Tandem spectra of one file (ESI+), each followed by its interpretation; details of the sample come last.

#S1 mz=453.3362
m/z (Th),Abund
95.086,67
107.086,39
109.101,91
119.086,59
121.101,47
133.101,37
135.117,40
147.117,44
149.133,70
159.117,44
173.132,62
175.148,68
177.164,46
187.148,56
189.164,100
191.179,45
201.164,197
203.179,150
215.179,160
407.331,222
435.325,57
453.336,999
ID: The ion is C30H45O3+. tR 354 s.
Peak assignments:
95.086 C7H11+
107.086 C8H11+
109.101 C8H13+
119.086 C9H11+
133.101 C10H13+
147.117 C11H15+
159.117 C12H15+
173.132 C13H17+
175.148 C13H19+
187.148 C14H19+
215.179 C16H23+
407.331 C29H43O+
435.325 C30H43O2+
453.336 C30H45O3+ precursor

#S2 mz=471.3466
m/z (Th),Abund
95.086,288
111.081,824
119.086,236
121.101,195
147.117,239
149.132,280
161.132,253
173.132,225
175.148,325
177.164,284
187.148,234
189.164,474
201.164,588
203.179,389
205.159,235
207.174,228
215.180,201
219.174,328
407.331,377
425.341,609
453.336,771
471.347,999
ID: The ion is C30H47O4+. tR 355 s.
Peak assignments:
95.086 C7H11+
111.081 C7H11O+
119.086 C9H11+
147.117 C11H15+
161.132 C12H17+
173.132 C13H17+
175.148 C13H19+
187.148 C14H19+
205.159 C14H21O+
207.174 C14H23O+
215.180 C16H23+
219.174 C15H23O+
407.331 C29H43O+
425.341 C29H45O2+
453.336 C30H45O3+
471.347 C30H47O4+ precursor

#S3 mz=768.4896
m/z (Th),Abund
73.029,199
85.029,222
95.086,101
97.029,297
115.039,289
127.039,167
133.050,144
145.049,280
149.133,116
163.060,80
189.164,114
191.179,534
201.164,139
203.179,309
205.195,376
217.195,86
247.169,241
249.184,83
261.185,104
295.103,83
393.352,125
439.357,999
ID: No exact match. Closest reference: Olean-12-en-28-oic acid, 3-[(3-O-beta-D-glucopyranosyl-beta-D-glucopyranuronosyl)oxy]-, (3beta)-, CC1(C)CCC2(C(=O)O)CCC3(C)C(=CCC4C5(C)CCC(OC6OC(C(=O)O)C(O)C(OC7OC(CO)C(O)C(O)C7O)C6O)C(C)(C)C5CCC43C)C2C1 ([M+NH4]+ 812.4791), shifted by -43.9898 (-CO2). Ion C41H70NO12+, neutral C41H66O12. Treat the relationship as a lead only. tR 360 s.
Peak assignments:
73.029 C3H5O2+
85.029 C4H5O2+
95.086 C7H11+
97.029 C5H5O2+
115.039 C5H7O3+
133.050 C5H9O4+
163.060 C6H11O5+
205.195 C15H25+
217.195 C16H25+
247.169 C16H23O2+
249.184 C16H25O2+
261.185 C17H25O2+
295.103 C11H19O9+
393.352 C29H45+
439.357 C30H47O2+

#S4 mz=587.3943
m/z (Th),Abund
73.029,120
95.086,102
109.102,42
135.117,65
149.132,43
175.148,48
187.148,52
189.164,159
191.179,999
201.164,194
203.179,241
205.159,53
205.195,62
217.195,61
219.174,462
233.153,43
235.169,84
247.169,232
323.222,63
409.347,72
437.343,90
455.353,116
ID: The ion is C35H55O7+. tR 364 s.
Peak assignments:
73.029 C3H5O2+
95.086 C7H11+
109.102 C8H13+
175.148 C13H19+
187.148 C14H19+
205.159 C14H21O+
205.195 C15H25+
217.195 C16H25+
219.174 C15H23O+
233.153 C15H21O2+
235.169 C15H23O2+
247.169 C16H23O2+
323.222 C19H31O4+
409.347 C29H45O+
437.343 C30H45O2+
455.353 C30H47O3+
Candidates, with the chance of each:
ziyuglycoside II, CC1CCC2(C(=O)O)CCC3(C)C(=CCC4C5(C)CCC(OC6OCC(O)C(O)C6O)C(C)(C)C5CCC43C)C2C1(C)O as [M+H-H2O]+, p=0.05
CC1C2C3=CCC4C5(C)CCC(OC6OCC(O)C(O)C6O)C(C)(C)C5CCC4(C)C3(C)CCC23CCC1(C)OC3=O as [M+H]+, p=0.04
CC1=C2C3=CCC4C5(C)CCC(OC6OC(CO)C(O)C6O)C(C)(C)C5CCC4(C)C3(C)CCC2C(C(=O)O)CC1C as [M+H]+, p=0.04
none of these, p=0.87

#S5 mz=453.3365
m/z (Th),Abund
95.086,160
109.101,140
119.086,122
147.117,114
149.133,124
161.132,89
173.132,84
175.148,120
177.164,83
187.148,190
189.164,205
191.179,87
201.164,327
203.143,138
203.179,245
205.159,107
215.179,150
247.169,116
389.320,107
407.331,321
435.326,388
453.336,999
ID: The ion is C30H45O3+. tR 365 s.
Peak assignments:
95.086 C7H11+
109.101 C8H13+
119.086 C9H11+
147.117 C11H15+
161.132 C12H17+
173.132 C13H17+
175.148 C13H19+
187.148 C14H19+
203.143 C14H19O+
205.159 C14H21O+
215.179 C16H23+
247.169 C16H23O2+
389.320 C29H41+
407.331 C29H43O+
435.326 C30H43O2+
453.336 C30H45O3+ precursor

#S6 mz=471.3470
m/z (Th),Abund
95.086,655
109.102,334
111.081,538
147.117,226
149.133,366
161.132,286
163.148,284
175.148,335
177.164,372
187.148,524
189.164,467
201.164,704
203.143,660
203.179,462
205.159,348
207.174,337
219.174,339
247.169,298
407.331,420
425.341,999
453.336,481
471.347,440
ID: The ion is C30H47O4+. Class: Prenol lipids. tR 366 s.
Peak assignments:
95.086 C7H11+
109.102 C8H13+
111.081 C7H11O+
147.117 C11H15+
161.132 C12H17+
175.148 C13H19+
187.148 C14H19+
203.143 C14H19O+
205.159 C14H21O+
207.174 C14H23O+
219.174 C15H23O+
247.169 C16H23O2+
407.331 C29H43O+
425.341 C29H45O2+
453.336 C30H45O3+
471.347 C30H47O4+ precursor

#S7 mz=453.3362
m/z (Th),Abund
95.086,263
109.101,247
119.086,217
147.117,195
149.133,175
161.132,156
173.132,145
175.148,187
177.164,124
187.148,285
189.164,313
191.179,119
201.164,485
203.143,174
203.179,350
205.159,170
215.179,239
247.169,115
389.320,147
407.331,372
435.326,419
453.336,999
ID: The ion is C30H45O3+. May be an in-source fragment. tR 366 s.
Peak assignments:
95.086 C7H11+
109.101 C8H13+
119.086 C9H11+
147.117 C11H15+
161.132 C12H17+
173.132 C13H17+
175.148 C13H19+
187.148 C14H19+
203.143 C14H19O+
205.159 C14H21O+
215.179 C16H23+
247.169 C16H23O2+
389.320 C29H41+
407.331 C29H43O+
435.326 C30H43O2+
453.336 C30H45O3+ precursor

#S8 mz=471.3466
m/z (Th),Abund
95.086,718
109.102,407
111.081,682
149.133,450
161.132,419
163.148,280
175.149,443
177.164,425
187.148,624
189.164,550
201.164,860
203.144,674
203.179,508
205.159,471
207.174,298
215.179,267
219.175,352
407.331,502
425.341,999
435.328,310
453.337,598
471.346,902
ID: The ion is C30H47O4+. tR 367 s.
Peak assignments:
95.086 C7H11+
109.102 C8H13+
111.081 C7H11O+
161.132 C12H17+
175.149 C13H19+
187.148 C14H19+
203.144 C14H19O+
205.159 C14H21O+
207.174 C14H23O+
215.179 C16H23+
219.175 C15H23O+
407.331 C29H43O+
425.341 C29H45O2+
435.328 C30H43O2+
453.337 C30H45O3+
471.346 C30H47O4+ precursor

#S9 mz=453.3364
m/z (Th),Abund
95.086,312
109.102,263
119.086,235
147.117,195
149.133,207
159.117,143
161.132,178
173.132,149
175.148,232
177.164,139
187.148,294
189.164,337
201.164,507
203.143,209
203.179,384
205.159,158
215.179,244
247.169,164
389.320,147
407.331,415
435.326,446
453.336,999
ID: The ion is C30H45O3+. May be an in-source fragment. tR 370 s.
Peak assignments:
95.086 C7H11+
109.102 C8H13+
119.086 C9H11+
147.117 C11H15+
159.117 C12H15+
161.132 C12H17+
173.132 C13H17+
175.148 C13H19+
187.148 C14H19+
203.143 C14H19O+
205.159 C14H21O+
215.179 C16H23+
247.169 C16H23O2+
389.320 C29H41+
407.331 C29H43O+
435.326 C30H43O2+
453.336 C30H45O3+ precursor

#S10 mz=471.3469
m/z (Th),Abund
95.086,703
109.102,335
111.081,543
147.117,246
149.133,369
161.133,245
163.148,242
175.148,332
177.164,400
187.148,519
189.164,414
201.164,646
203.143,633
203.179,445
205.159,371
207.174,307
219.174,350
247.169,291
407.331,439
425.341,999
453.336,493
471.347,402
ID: The ion is C30H47O4+. Class: Prenol lipids. tR 370 s.
Peak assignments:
95.086 C7H11+
109.102 C8H13+
111.081 C7H11O+
147.117 C11H15+
161.133 C12H17+
175.148 C13H19+
187.148 C14H19+
203.143 C14H19O+
205.159 C14H21O+
207.174 C14H23O+
219.174 C15H23O+
247.169 C16H23O2+
407.331 C29H43O+
425.341 C29H45O2+
453.336 C30H45O3+
471.347 C30H47O4+ precursor

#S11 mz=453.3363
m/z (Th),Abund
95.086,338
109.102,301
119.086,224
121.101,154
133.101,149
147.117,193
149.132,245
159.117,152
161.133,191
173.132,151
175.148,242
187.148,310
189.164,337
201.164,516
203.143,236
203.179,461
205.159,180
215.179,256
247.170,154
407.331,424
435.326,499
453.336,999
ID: The ion is C30H45O3+. May be an in-source fragment. tR 371 s.
Peak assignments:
95.086 C7H11+
109.102 C8H13+
119.086 C9H11+
133.101 C10H13+
147.117 C11H15+
159.117 C12H15+
161.133 C12H17+
173.132 C13H17+
175.148 C13H19+
187.148 C14H19+
203.143 C14H19O+
205.159 C14H21O+
215.179 C16H23+
247.170 C16H23O2+
407.331 C29H43O+
435.326 C30H43O2+
453.336 C30H45O3+ precursor

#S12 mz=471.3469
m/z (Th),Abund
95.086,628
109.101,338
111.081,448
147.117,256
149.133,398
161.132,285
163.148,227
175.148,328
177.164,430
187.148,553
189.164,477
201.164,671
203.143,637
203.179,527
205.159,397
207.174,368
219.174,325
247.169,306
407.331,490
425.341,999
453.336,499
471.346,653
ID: The ion is C30H47O4+. tR 371 s.
Peak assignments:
95.086 C7H11+
109.101 C8H13+
111.081 C7H11O+
147.117 C11H15+
161.132 C12H17+
175.148 C13H19+
187.148 C14H19+
203.143 C14H19O+
205.159 C14H21O+
207.174 C14H23O+
219.174 C15H23O+
247.169 C16H23O2+
407.331 C29H43O+
425.341 C29H45O2+
453.336 C30H45O3+
471.346 C30H47O4+ precursor

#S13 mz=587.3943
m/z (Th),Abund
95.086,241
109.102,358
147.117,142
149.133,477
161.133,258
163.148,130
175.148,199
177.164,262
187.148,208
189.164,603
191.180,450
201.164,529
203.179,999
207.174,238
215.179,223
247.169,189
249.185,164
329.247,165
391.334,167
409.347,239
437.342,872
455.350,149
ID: The ion is C35H55O7+. Class: Prenol lipids. tR 371 s.
Peak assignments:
95.086 C7H11+
109.102 C8H13+
147.117 C11H15+
161.133 C12H17+
175.148 C13H19+
187.148 C14H19+
207.174 C14H23O+
215.179 C16H23+
247.169 C16H23O2+
249.185 C16H25O2+
329.247 C22H33O2+
409.347 C29H45O+
437.342 C30H45O2+
Candidates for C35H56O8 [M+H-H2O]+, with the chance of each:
Cauloside A, CC1(C)CCC2(C(=O)O)CCC3(C)C(=CCC4C5(C)CCC(OC6OCC(O)C(O)C6O)C(C)(CO)C5CCC43C)C2C1, p=0.30
none of these, p=0.70

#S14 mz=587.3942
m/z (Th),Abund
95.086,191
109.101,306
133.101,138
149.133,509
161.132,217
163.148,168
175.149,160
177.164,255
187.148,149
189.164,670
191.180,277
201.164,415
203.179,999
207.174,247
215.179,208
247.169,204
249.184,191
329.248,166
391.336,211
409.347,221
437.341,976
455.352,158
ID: The ion is C35H55O7+. tR 373 s.
Peak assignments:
95.086 C7H11+
109.101 C8H13+
133.101 C10H13+
161.132 C12H17+
175.149 C13H19+
187.148 C14H19+
207.174 C14H23O+
215.179 C16H23+
247.169 C16H23O2+
249.184 C16H25O2+
329.248 C22H33O2+
391.336 C29H43+
409.347 C29H45O+
437.341 C30H45O2+
455.352 C30H47O3+
Candidates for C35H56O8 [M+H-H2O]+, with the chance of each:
Cauloside A, CC1(C)CCC2(C(=O)O)CCC3(C)C(=CCC4C5(C)CCC(OC6OCC(O)C(O)C6O)C(C)(CO)C5CCC43C)C2C1, p=0.30
none of these, p=0.70

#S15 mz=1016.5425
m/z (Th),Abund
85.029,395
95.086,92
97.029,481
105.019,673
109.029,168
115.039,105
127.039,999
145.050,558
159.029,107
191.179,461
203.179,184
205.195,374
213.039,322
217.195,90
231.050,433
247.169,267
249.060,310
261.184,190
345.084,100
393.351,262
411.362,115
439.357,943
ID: Likely formula C50H78O20 ([M+NH4]+, ion C50H82NO20+). Class: Prenol lipids. tR 374 s.
Peak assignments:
85.029 C4H5O2+
95.086 C7H11+
97.029 C5H5O2+
105.019 C3H5O4+
109.029 C6H5O2+
115.039 C5H7O3+
159.029 C6H7O5+
205.195 C15H25+
213.039 C9H9O6+
217.195 C16H25+
231.050 C9H11O7+
247.169 C16H23O2+
249.060 C9H13O8+
261.184 C17H25O2+
345.084 C17H15NO7+•
393.351 C29H45+
411.362 C29H47O+
439.357 C30H47O2+

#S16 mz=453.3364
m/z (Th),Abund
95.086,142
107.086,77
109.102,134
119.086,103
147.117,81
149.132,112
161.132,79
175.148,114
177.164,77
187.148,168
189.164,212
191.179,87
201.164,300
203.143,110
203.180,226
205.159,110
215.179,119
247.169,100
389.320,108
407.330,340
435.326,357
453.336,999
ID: The ion is C30H45O3+. May be an in-source fragment. tR 374 s.
Peak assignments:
95.086 C7H11+
107.086 C8H11+
109.102 C8H13+
119.086 C9H11+
147.117 C11H15+
161.132 C12H17+
175.148 C13H19+
187.148 C14H19+
203.143 C14H19O+
205.159 C14H21O+
215.179 C16H23+
247.169 C16H23O2+
389.320 C29H41+
407.330 C29H43O+
435.326 C30H43O2+
453.336 C30H45O3+ precursor

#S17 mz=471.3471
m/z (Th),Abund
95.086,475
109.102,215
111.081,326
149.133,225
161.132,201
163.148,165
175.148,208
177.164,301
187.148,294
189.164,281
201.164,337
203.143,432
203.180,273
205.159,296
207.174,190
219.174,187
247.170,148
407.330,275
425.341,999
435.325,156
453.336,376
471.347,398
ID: The ion is C30H47O4+. tR 375 s.
Peak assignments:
95.086 C7H11+
109.102 C8H13+
111.081 C7H11O+
161.132 C12H17+
175.148 C13H19+
187.148 C14H19+
203.143 C14H19O+
205.159 C14H21O+
207.174 C14H23O+
219.174 C15H23O+
247.170 C16H23O2+
407.330 C29H43O+
425.341 C29H45O2+
435.325 C30H43O2+
453.336 C30H45O3+
471.347 C30H47O4+ precursor

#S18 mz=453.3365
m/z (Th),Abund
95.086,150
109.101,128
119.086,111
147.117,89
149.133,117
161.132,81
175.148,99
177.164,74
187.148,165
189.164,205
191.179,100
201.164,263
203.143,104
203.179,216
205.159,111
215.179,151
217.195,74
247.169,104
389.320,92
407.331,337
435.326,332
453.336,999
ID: The ion is C30H45O3+. May be an in-source fragment. tR 375 s.
Peak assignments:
95.086 C7H11+
109.101 C8H13+
119.086 C9H11+
147.117 C11H15+
161.132 C12H17+
175.148 C13H19+
187.148 C14H19+
203.143 C14H19O+
205.159 C14H21O+
215.179 C16H23+
217.195 C16H25+
247.169 C16H23O2+
389.320 C29H41+
407.331 C29H43O+
435.326 C30H43O2+
453.336 C30H45O3+ precursor

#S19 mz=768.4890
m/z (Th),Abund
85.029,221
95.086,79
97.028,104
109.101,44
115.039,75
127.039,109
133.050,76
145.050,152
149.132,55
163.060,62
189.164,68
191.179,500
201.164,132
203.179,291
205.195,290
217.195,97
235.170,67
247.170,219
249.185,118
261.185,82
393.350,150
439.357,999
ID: Level 3: related to the [M+NH4]+ ion of Zingibroside R1, CC1(C)CCC2(C(=O)O)CCC3(C)C(=CCC4C5(C)CCC(OC6OC(C(=O)O)C(O)C(O)C6OC6OC(CO)C(O)C(O)C6O)C(C)(C)C5CCC43C)C2C1, with -CO2 (-43.9898 Da). Ion C41H70NO12+, neutral C41H66O12. Probably a carboxyl group missing; the site is not known. Treat the relationship as a lead only. tR 377 s.
Peak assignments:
85.029 C4H5O2+
95.086 C7H11+
97.028 C5H5O2+
109.101 C8H13+
115.039 C5H7O3+
163.060 C6H11O5+
205.195 C15H25+
217.195 C16H25+
235.170 C15H23O2+
247.170 C16H23O2+
249.185 C16H25O2+
261.185 C17H25O2+
393.350 C29H45+
439.357 C30H47O2+

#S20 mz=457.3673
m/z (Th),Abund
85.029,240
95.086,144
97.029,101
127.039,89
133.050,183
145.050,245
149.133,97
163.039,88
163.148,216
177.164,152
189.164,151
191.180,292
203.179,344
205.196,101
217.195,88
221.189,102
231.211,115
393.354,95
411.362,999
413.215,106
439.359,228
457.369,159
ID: Likely formula C30H48O3 ([M+H]+, ion C30H49O3+). Class: Prenol lipids. tR 377 s.
Peak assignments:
85.029 C4H5O2+
95.086 C7H11+
97.029 C5H5O2+
163.039 C9H7O3+
205.196 C15H25+
217.195 C16H25+
221.189 C15H25O+
231.211 C17H27+
411.362 C29H47O+
439.359 C30H47O2+
457.369 C30H49O3+ precursor
Candidates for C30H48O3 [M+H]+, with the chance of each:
Ursolic acid, CC1CCC2(C(=O)O)CCC3(C)C(=CCC4C5(C)CCC(O)C(C)(C)C5CCC43C)C2C1C, p=0.14
CC(C)C1CCC2(C(=O)O)CCC3(C)C(CCC4C5(C)CCC(=O)C(C)(C)C5CCC43C)C12, p=0.11
Oleanolic acid, CC1(C)CCC2(C(=O)O)CCC3(C)C(=CCC4C5(C)CCC(O)C(C)(C)C5CCC43C)C2C1, p=0.08
Bacosine, C=C(C)C1CCC2(C)CCC3(C(=O)O)C(CCC4C5(C)CCC(O)C(C)(C)C5CCC43C)C12, p=0.04
28-oxoallobetulin, CC1(C)CCC23CCC4(C)C(CCC5C6(C)CCC(O)C(C)(C)C6CCC54C)C2C1OC3=O, p=0.04
none of these, p=0.59

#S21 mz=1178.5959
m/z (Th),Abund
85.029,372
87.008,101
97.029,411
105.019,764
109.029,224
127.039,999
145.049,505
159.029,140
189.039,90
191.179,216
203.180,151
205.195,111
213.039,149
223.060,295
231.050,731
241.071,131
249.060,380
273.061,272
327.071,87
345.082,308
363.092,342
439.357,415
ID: Likely formula C56H88O25 ([M+NH4]+, ion C56H92NO25+). tR 378 s.
Peak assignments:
85.029 C4H5O2+
87.008 C3H3O3+
97.029 C5H5O2+
105.019 C3H5O4+
109.029 C6H5O2+
159.029 C6H7O5+
189.039 C7H9O6+
205.195 C15H25+
213.039 C9H9O6+
223.060 C11H11O5+
231.050 C9H11O7+
241.071 C11H13O6+
249.060 C9H13O8+
273.061 C11H13O8+
327.071 C14H15O9+
345.082 C14H17O10+
363.092 C14H19O11+
439.357 C30H47O2+

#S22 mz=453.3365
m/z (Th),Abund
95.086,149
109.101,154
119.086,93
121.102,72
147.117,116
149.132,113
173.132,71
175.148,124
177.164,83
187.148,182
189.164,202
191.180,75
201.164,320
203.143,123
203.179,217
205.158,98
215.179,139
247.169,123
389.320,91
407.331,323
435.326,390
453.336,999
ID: The ion is C30H45O3+. tR 379 s.
Peak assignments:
95.086 C7H11+
109.101 C8H13+
119.086 C9H11+
147.117 C11H15+
173.132 C13H17+
175.148 C13H19+
187.148 C14H19+
203.143 C14H19O+
205.158 C14H21O+
215.179 C16H23+
247.169 C16H23O2+
389.320 C29H41+
407.331 C29H43O+
435.326 C30H43O2+
453.336 C30H45O3+ precursor

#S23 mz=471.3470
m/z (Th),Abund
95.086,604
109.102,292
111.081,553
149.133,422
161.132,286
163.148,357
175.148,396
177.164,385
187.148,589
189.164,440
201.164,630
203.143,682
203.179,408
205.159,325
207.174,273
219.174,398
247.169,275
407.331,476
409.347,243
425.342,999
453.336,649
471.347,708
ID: The ion is C30H47O4+. tR 379 s.
Peak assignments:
95.086 C7H11+
109.102 C8H13+
111.081 C7H11O+
161.132 C12H17+
175.148 C13H19+
187.148 C14H19+
203.143 C14H19O+
205.159 C14H21O+
207.174 C14H23O+
219.174 C15H23O+
247.169 C16H23O2+
407.331 C29H43O+
409.347 C29H45O+
425.342 C29H45O2+
453.336 C30H45O3+
471.347 C30H47O4+ precursor

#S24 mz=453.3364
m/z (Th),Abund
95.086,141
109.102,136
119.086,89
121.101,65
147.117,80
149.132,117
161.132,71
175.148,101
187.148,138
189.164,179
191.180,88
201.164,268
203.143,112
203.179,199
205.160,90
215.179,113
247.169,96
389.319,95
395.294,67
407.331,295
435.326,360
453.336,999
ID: The ion is C30H45O3+. tR 380 s.
Peak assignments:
95.086 C7H11+
109.102 C8H13+
119.086 C9H11+
147.117 C11H15+
161.132 C12H17+
175.148 C13H19+
187.148 C14H19+
203.143 C14H19O+
205.160 C14H21O+
215.179 C16H23+
247.169 C16H23O2+
389.319 C29H41+
395.294 C27H39O2+
407.331 C29H43O+
435.326 C30H43O2+
453.336 C30H45O3+ precursor

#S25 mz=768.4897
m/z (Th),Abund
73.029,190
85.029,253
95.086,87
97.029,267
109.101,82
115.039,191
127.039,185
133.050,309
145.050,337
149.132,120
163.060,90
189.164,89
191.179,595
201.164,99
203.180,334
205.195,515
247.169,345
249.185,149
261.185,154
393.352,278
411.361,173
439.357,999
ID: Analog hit: Zingibroside R1 | CC1(C)CCC2(C(=O)O)CCC3(C)C(=CCC4C5(C)CCC(OC6OC(C(=O)O)C(O)C(O)C6OC6OC(CO)C(O)C(O)C6O)C(C)(C)C5CCC43C)C2C1 | [M+NH4]+ | delta -43.9898 | -CO2. Formula C41H66O12, [M+NH4]+. Treat the relationship as a lead only. tR 380 s.
Peak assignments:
85.029 C4H5O2+
95.086 C7H11+
97.029 C5H5O2+
109.101 C8H13+
115.039 C5H7O3+
163.060 C6H11O5+
205.195 C15H25+
247.169 C16H23O2+
249.185 C16H25O2+
261.185 C17H25O2+
393.352 C29H45+
439.357 C30H47O2+

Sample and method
Organism or sample type: Aralia nudicaulis
Acquired on: Orbitrap Fusion
Material: leaf
Setting: botanical garden, adult live plants
Dataset: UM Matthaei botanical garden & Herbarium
